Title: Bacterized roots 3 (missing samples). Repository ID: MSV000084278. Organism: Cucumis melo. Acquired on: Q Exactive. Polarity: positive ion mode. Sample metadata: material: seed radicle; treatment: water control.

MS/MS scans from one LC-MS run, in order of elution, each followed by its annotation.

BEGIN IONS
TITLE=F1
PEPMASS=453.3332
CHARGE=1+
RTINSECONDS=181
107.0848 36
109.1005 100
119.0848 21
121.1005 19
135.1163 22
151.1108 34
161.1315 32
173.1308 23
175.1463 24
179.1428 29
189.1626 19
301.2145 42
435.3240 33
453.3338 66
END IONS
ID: The ion is C30H45O3+.

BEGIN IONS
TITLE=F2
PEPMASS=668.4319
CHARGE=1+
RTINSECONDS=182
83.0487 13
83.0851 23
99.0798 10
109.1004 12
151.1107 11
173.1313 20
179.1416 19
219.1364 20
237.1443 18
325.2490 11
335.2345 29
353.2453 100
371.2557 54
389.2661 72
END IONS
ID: Likely formula C36H58O10 ([M+NH4]+, ion C36H62NO10+). Class: Steroids and steroid derivatives.

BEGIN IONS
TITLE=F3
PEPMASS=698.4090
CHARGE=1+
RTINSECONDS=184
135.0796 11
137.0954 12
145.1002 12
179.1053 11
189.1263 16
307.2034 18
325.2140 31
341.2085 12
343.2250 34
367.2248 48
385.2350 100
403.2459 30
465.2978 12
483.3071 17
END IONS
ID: Likely formula C36H56O12 ([M+NH4]+, ion C36H60NO12+). Class: Steroids and steroid derivatives.
Ranked candidates for C36H56O12 [M+NH4]+: CC(C)(O)C=CC(O)C(C)(O)C1C(O)CC2(C)C3CC=C4C(CC(OC5OC(CO)C(O)C(O)C5O)C(=O)C4(C)C)C3(C)C(=O)CC12C (in silico) 0.11; CC1(C)C(=O)C(OC2OC(CO)C(O)C(O)C2O)CC2C1=CCC1C2(C)C(=O)CC2(C)C(C3(C)OC(C(C)(C)O)CC3O)C(O)CC12C 0.06; CC(=CC1CC(C)(O)C2C(CC3(C)C4C(O)C=C5C(CC(OC6OC(CO)C(O)C(O)C6O)C(O)C5(C)C)C4(C)C(=O)CC23C)O1)CO 0.04; none of these 0.79

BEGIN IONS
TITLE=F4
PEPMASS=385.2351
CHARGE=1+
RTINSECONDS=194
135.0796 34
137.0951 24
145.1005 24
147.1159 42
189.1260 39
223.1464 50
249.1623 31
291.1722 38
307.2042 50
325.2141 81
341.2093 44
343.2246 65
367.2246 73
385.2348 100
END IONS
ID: The ion is C24H33O4+. Class: Steroids and steroid derivatives. Possibly formed in the source.

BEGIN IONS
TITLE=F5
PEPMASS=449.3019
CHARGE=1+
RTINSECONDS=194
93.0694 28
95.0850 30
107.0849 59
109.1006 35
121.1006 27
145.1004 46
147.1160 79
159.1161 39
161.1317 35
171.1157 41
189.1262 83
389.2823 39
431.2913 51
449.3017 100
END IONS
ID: Main product ions: 189.1262 C13H17O+, 147.1160 C11H15+. The ion is C30H41O3+.

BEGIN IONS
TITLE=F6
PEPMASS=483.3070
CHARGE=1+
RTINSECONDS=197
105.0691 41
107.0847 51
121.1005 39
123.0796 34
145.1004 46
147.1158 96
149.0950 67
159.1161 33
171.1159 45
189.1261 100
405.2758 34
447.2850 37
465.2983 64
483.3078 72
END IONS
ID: The ion is C30H43O5+. Possibly formed in the source.

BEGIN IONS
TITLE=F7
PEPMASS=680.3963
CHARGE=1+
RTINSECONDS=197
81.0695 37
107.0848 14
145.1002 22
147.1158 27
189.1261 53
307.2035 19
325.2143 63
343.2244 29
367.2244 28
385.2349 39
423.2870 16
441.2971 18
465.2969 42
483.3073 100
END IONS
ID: Peaks explained: 483.3073 C30H43O5+, 325.2143 C22H29O2+. Likely formula C36H54O11 ([M+NH4]+, ion C36H58NO11+). Class: Steroids and steroid derivatives.

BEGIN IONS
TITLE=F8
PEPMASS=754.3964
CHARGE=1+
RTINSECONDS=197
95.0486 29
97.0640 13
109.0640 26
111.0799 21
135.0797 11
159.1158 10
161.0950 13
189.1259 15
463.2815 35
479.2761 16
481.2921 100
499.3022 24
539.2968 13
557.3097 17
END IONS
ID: Likely formula C38H56O14 ([M+NH4]+, ion C38H60NO14+). Class: Steroids and steroid derivatives.

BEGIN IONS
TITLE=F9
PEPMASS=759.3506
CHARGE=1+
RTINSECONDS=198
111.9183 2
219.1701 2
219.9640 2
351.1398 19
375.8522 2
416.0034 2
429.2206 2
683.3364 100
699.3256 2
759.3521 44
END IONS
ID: Likely formula C38H56O14 ([M+Na]+, ion C38H56NaO14+). Class: Steroids and steroid derivatives.
Ranked candidates for C38H56O14 [M+Na]+: CC(=O)OC(C)(C)C=CC(=O)C(C)(O)C1C(O)CC2(C)C3CC=C4C(CC(OC5OC(CO)C(O)C(O)C5O)C(=O)C4(C)C)C3(CO)C(=O)CC12C 0.06; CC(C)(C=CC(=O)C(C)(O)C1C(O)CC2(C)C3CC=C4C(CC(OC5OC(CO)C(O)C(O)C5O)C(=O)C4(C)C)C3(C)C(=O)CC12C)OC(=O)CO (in silico) 0.04; none of these 0.90

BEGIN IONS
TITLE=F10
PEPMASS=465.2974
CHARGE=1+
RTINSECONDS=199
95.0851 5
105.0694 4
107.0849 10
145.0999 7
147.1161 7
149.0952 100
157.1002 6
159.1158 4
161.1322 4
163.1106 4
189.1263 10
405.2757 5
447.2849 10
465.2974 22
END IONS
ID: The ion is C30H41O4+. Possibly formed in the source. May be an in-source fragment of F6.

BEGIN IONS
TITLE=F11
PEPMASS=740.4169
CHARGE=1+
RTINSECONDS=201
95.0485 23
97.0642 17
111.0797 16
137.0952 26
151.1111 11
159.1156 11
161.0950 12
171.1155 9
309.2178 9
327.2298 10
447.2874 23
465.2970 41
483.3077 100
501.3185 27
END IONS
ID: Peaks explained: 501.3185 C30H45O6+, 483.3077 C30H43O5+, 137.0952 C9H13O+. Likely formula C38H58O13 ([M+NH4]+, ion C38H62NO13+). Class: Steroids and steroid derivatives.
Ranked candidates for C38H58O13 [M+NH4]+: CC(=O)OC(C)(C)C=CC(=O)C(C)(O)C1C(O)CC2(C)C3CC=C4C(CC(OC5OC(CO)C(O)C(O)C5O)C(O)C4(C)C)C3(C)C(=O)CC12C 0.20; none of these 0.80

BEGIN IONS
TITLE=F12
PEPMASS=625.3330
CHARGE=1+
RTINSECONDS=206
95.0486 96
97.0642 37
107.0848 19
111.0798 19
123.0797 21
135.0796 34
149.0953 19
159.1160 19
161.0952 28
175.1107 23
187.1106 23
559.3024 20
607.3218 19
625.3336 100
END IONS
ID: Peaks explained: 135.0796 C9H11O+, 97.0642 C6H9O+, 95.0486 C6H7O+. The ion is C36H49O9+.

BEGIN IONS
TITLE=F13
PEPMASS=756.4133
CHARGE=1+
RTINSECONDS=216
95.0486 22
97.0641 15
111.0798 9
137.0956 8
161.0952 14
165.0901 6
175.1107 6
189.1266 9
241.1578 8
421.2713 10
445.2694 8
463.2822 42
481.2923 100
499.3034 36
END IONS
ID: Main product ions: 499.3034 C30H43O6+, 95.0486 C6H7O+. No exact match. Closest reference: Cucurbitacin B 2-O-beta-D-glucoside, CC(=O)OC(C)(C)C=CC(=O)C(C)(O)C1C(O)CC2(C)C3CC=C4C(CC(OC5OC(CO)C(O)C(O)C5O)C(=O)C4(C)C)C3(C)C(=O)CC12C ([M+NH4]+ 738.4059), shifted by +18.0106 (+H2O). That gives C38H62NO14+. The link is tentative.

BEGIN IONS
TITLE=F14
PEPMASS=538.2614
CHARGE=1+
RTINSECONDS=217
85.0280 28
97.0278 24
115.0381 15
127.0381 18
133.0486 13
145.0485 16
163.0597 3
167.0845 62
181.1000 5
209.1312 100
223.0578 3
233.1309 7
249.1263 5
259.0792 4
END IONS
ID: Peaks explained: 209.1312 C16H17+, 167.0845 C13H11+, 145.0485 C6H9O4+, 127.0381 C6H7O3+, 97.0278 C5H5O2+, 85.0280 C4H5O2+. Likely formula C27H36O10 ([M+NH4]+, ion C27H40NO10+).

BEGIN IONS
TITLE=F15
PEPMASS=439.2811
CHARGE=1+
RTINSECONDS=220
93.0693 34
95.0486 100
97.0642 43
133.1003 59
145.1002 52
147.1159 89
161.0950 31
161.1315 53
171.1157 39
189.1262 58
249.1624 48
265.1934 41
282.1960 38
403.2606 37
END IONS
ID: Main product ions: 147.1159 C11H15+, 95.0486 C6H7O+. The ion is C28H39O4+. Class: Steroids and steroid derivatives.

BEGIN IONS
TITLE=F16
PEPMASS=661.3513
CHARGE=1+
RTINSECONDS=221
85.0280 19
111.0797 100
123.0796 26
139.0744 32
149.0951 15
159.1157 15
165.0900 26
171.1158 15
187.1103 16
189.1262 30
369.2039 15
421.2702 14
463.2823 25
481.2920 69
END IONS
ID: The ion is C36H53O11+. Class: Steroids and steroid derivatives.

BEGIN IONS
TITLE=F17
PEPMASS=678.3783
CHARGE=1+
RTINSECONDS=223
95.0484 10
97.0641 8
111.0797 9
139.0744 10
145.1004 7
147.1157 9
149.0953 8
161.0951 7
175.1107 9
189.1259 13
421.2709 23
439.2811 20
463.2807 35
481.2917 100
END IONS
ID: The ion is C36H56NO11+. Class: Steroids and steroid derivatives.

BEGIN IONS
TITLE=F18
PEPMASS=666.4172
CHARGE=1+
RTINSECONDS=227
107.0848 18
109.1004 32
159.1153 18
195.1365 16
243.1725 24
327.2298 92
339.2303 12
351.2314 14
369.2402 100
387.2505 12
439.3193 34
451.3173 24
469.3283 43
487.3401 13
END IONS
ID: Likely formula C36H56O10 ([M+NH4]+, ion C36H60NO10+).

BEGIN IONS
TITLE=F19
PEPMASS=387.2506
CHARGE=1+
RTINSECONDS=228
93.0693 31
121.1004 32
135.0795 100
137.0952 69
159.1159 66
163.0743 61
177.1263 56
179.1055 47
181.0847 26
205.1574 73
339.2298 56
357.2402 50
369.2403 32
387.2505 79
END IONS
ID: Peaks explained: 205.1574 C14H21O+, 135.0795 C9H11O+. The ion is C24H35O4+.

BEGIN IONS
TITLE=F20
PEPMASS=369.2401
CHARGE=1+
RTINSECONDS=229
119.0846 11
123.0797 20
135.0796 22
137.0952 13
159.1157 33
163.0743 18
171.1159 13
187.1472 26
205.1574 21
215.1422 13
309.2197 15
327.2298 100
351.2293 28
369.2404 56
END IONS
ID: The ion is C24H33O3+. Class: Steroids and steroid derivatives.

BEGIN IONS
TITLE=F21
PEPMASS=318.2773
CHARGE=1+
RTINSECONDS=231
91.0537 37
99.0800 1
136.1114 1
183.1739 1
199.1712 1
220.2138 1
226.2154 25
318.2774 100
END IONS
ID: The ion is C21H36NO+. Class: Benzene and substituted derivatives.

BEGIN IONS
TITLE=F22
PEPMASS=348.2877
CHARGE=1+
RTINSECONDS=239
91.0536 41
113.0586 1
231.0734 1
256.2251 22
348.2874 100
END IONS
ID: Main product ions: 256.2251 C15H30NO2+, 91.0536 C7H7+. The ion is C22H38NO2+.

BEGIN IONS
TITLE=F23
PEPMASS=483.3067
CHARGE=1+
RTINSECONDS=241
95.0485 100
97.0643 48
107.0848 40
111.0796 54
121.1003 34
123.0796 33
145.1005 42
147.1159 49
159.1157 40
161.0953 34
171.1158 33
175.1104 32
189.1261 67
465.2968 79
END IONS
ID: Main product ions: 465.2968 C30H41O4+, 189.1261 C13H17O+, 147.1159 C11H15+, 111.0796 C7H11O+, 97.0643 C6H9O+, 95.0485 C6H7O+. The ion is C30H43O5+. Possibly formed in the source.

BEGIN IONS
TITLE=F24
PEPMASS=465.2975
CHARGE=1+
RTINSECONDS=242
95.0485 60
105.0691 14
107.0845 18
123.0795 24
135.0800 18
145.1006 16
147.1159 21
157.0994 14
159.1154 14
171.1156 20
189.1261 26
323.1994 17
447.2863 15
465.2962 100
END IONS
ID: Main product ions: 189.1261 C13H17O+, 147.1159 C11H15+, 123.0795 C8H11O+, 95.0485 C6H7O+. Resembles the [M+H-H2O]+ spectrum of 3-Epi-Isocucurbitacin D (CC(C)(O)C=CC(=O)C(C)(O)C1C(O)CC2(C)C3CC=C4C(CC(=O)C(O)C4(C)C)C3(C)C(=O)CC12C, m/z 499.3054); the precursor differs by -H2O2. That gives C30H41O4+. The formula is firmer than the structure. May be an in-source fragment of F23.

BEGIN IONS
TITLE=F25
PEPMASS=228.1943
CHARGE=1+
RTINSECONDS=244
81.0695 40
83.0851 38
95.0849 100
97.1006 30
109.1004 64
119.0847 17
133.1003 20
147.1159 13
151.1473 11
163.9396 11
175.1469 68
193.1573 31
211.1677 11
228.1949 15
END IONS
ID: The ion is C13H26NO2+. Class: Fatty Acyls.

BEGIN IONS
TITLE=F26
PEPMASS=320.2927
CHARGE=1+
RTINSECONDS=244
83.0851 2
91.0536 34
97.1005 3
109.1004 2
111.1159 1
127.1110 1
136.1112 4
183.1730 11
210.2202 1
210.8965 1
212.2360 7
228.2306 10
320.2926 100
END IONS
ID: Main product ions: 228.2306 C14H30NO+, 212.2360 C14H30N+, 183.1730 C12H23O+, 136.1112 C9H14N+, 97.1005 C7H13+, 91.0536 C7H7+. Likely formula C21H38NO ([M]+, ion C21H38NO+). Class: Benzene and substituted derivatives.

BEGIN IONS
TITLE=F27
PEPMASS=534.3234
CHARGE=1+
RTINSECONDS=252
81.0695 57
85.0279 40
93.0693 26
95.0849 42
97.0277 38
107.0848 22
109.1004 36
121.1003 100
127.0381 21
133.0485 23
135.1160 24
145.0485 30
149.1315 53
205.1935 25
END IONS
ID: Peaks explained: 149.1315 C11H17+, 121.1003 C9H13+, 95.0849 C7H11+, 81.0695 C6H9+. Likely formula C26H44O10 ([M+NH4]+, ion C26H48NO10+). Class: Prenol lipids.
Ranked candidates for C26H44O10 [M+NH4]+: CC1CCC(C(C)(C)OC2OC(COC3OCC(O)C(O)C3O)C(O)C(O)C2O)CC2=C1CCC2C 0.08; C=CC(C)(CCC=C(C)CCC=C(C)C)OC1OC(COC2OCC(O)C(O)C2O)C(O)C(O)C1O (in silico) 0.04; none of these 0.88

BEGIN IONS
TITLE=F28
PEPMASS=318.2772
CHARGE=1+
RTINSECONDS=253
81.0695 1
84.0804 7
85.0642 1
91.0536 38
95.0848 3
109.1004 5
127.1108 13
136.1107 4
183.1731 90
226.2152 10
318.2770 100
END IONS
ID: The ion is C21H36NO+. Class: Benzene and substituted derivatives.

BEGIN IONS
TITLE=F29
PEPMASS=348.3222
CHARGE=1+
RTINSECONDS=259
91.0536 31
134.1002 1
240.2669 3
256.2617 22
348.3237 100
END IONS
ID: Likely formula C23H42NO ([M]+, ion C23H42NO+). Class: Benzene and substituted derivatives.
Ranked candidates for C23H42NO [M]+: CCCCCCCCCCCCC(O)C[N+](C)(C)Cc1ccccc1 (in silico) 0.16; none of these 0.84

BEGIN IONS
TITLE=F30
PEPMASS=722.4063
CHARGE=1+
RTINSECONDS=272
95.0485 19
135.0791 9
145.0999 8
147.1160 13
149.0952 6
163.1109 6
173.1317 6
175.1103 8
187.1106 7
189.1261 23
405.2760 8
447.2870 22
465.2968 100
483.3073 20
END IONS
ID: Peaks explained: 483.3073 C30H43O5+, 465.2968 C30H41O4+, 189.1261 C13H17O+, 147.1160 C11H15+, 135.0791 C9H11O+, 95.0485 C6H7O+. Likely formula C38H56O12 ([M+NH4]+, ion C38H60NO12+). Class: Steroids and steroid derivatives.
Ranked candidates for C38H56O12 [M+NH4]+: CC(=O)OC(C)(C)C=CC(=O)C(C)C1C(O)CC2(C)C3CC=C4C(CC(OC5OC(CO)C(O)C(O)C5O)C(=O)C4(C)C)C3(C)C(=O)CC12C (in silico) 0.14; CC(=O)OC(C)(C)C=CC(=O)C(C)(O)C1C(O)CC2(C)C3CC=C4C(C=C(OC5OC(CO)C(O)C(O)C5O)C(=O)C4(C)C)C3(C)CCC12C 0.04; none of these 0.82

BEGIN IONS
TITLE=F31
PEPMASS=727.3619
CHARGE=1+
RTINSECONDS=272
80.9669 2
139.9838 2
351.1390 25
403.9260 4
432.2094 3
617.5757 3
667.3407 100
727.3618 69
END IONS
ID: The ion is C38H56NaO12+.
Ranked candidates for C38H56O12 [M+Na]+: CC(=O)OC1CC23CC24CCC(OC2OC(CO)C(O)C(O)C2O)C(C)(C)C4CC=C3C2(C)CC3(O)OC(C(=O)C4OC4(C)C)C(C)C3C12C 0.20; CC(=O)OC1CC23CC24CCC(OC2OC(C(O)CO)C(O)C2O)C(C)(C)C4CC=C3C2(C)C1(C)CC1C(C)C(C(=O)C3OC3(C)C)OC12O 0.03; none of these 0.77

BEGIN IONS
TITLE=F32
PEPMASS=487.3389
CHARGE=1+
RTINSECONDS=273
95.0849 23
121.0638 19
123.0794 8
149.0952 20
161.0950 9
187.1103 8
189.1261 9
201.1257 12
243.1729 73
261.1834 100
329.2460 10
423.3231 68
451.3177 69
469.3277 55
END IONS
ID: The ion is C30H47O5+.

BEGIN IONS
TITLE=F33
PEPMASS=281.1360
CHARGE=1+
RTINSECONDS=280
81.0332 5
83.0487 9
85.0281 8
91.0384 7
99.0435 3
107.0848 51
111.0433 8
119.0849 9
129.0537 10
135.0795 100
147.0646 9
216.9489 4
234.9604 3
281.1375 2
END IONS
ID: Fragment formulas: 147.0646 C6H11O4+, 135.0795 C9H11O+, 129.0537 C6H9O3+, 119.0849 C9H11+, 107.0848 C8H11+, 83.0487 C5H7O+. The ion is C15H21O5+.
Ranked candidates for C15H22O6 [M+H-H2O]+: Cc1ccc(C2OC(CO)C(O)C(C(O)CO)O2)cc1C 0.09; Cc1ccc(C2OCC(O)C(C(O)C(O)CO)O2)c(C)c1 0.05; none of these 0.86
